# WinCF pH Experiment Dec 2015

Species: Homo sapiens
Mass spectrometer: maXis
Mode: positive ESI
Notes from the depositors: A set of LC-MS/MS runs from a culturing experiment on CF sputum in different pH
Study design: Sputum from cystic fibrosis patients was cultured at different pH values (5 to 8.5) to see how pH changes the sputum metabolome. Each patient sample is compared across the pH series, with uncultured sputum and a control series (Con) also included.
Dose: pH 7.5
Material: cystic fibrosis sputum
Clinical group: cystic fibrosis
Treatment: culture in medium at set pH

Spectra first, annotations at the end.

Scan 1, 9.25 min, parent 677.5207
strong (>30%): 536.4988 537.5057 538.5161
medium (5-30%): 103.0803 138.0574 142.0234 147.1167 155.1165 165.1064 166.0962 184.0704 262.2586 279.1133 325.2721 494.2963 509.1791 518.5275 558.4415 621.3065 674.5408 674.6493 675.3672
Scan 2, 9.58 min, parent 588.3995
strong (>30%): 184.0740 527.3426 545.3558 [C29H54O7P+]
medium (5-30%): 107.0842 [C8H11+] 109.0992 121.9302 123.1195 130.1507 144.0703 145.9941 158.1516 265.1216 [C18H17O2+] 303.2014 405.3431 425.3925 471.3821 531.3646 532.3859 534.3904 [C28H57NO6P+] 546.3654 547.3490 585.7457
Scan 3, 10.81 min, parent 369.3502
strong (>30%): 95.0866 105.0692 [C8H9+] 109.1009 [C8H13+] 119.0848 [C9H11+] 135.1165 [C10H15+] 147.1152 [C11H15+] 161.1316 [C12H17+]
medium (5-30%): 107.0861 [C8H11+] 121.1006 [C9H13+] 123.1184 131.0843 [C10H11+] 133.1015 [C10H13+] 148.1200 149.1301 150.1335 162.1344 173.1294 175.1470 [C13H19+] 189.1623 [C14H21+] 201.1603 325.3451 369.3519 [precursor]
Scan 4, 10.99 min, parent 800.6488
strong (>30%): 184.0725
medium (5-30%): 123.1406 124.0910 125.0016 133.0997 [C10H13+] 149.1345 164.0034 166.0964 185.0733 216.9207 321.2905 339.2952 360.3144 466.5374 656.5638 659.5895 738.5452 758.4946 759.5351 760.2311 798.6009 800.6450 [precursor]

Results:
1 (677.5207): Unassigned.
2 (588.3995): Precursor ion composition C31H59NO7P+; no structure assigned.
3 (369.3502): Composition C27H45+; not identified further.
4 (800.6488): Level 3: PC O-38:2 | C46H90NO7P | [M+H]+.
